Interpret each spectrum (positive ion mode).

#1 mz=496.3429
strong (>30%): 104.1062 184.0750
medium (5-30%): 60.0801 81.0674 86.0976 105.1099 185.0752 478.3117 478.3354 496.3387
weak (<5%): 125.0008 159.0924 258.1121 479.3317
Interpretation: C24H51NO7P, seen as [M]+: LPC 16:0. Belongs to lysophosphatidylcholine. RT 751 s.
Assigned peaks: 60.0801 C3H10N+; 104.1062 C5H14NO+; 125.0008 C2H6O4P+; 184.0750 C12H10NO+; 496.3387 C24H51NO7P+ precursor

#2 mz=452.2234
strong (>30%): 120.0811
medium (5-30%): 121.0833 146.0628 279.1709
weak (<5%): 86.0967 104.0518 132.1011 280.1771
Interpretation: Unassigned. RT 760 s.

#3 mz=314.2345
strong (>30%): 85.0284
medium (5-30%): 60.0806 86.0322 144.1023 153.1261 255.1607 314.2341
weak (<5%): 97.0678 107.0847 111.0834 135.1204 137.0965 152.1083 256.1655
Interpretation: Level 3: CAR 10:1 | C17H31NO4 | [M+H]+. RT 766 s.
Assigned peaks: 60.0806 C3H10N+; 85.0284 C4H5O2+; 144.1023 C7H14NO2+; 314.2341 C17H32NO4+ precursor

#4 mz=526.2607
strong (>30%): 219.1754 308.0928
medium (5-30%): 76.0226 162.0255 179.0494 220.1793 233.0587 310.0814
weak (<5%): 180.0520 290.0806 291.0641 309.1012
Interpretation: C25H40N3O7S+; most likely C25H39N3O7S as [M+H]+. No structure assigned. RT 774 s.
Assigned peaks: 219.1754 C15H23O+; 309.1012 C12H21O7S+
Possible structures for C25H39N3O7S [M+H]+ (probability): 0.30 CC(C)(C)c1cc(CSCC(NC(=O)CCC(N)C(=O)O)C(=O)NCC(=O)O)cc(C(C)(C)C)c1O; 0.70 none of these

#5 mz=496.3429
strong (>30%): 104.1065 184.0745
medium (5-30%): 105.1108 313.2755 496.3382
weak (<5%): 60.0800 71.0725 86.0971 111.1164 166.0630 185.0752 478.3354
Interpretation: Fragments are those of a lysophosphatidylcholine. Mass fits LPC 16:0, C24H50NO7P, as [M+H]+. RT 781 s.
Assigned peaks: 60.0800 C3H10N+; 86.0971 C5H12N+; 104.1065 C5H14NO+; 496.3382 C24H51NO7P+ precursor

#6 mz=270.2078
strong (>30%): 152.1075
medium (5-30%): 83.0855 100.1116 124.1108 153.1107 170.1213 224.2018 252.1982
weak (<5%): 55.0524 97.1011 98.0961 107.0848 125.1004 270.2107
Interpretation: C15H28NO3+; most likely C15H27NO3 as [M+H]+. No structure assigned. RT 795 s.
Assigned peaks: 83.0855 C6H11+; 97.1011 C7H13+; 100.1116 C6H14N+; 107.0848 C8H11+; 152.1075 C9H14NO+; 224.2018 C14H26NO+ (loss of CH2O2)

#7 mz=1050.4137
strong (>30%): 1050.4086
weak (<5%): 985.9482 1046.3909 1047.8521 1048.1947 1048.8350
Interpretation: Not annotated. RT 799 s.

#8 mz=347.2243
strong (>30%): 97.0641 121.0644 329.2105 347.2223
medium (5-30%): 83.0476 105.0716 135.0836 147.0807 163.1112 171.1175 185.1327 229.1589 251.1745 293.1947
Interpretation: Ion formula C21H31O4+; adduct and structure open. RT 804 s.
Assigned peaks: 97.0641 C6H9O+; 121.0644 C8H9O+; 147.0807 C10H11O+; 163.1112 C11H15O+; 171.1175 C13H15+; 185.1327 C14H17+; 229.1589 C16H21O+; 329.2105 C21H29O3+ (loss of H2O); 347.2223 C21H31O4+ precursor
Possible structures for C21H30O4 [M+H]+ (probability): 0.38 Corticosterone, CC12CCC(=O)C=C1CCC1C2C(O)CC2(C)C(C(=O)CO)CCC12; 0.09 21-Deoxycortisol, CC(=O)C1(O)CCC2C3CCC4=CC(=O)CCC4(C)C3C(O)CC21C; 0.53 none of these

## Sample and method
Sample origin: Homo sapiens
Instrument: 6545 Q-TOF LC/MS
Strain: A549
Material: lung cancer cell lysate
Dataset: Metabolomics Workbench ST001610 - GNPS Control (DMSO 0.1%; v/v) and 10 uM DRB18 treated A549 lung cancer cells in vitro for 48 hours
MassIVE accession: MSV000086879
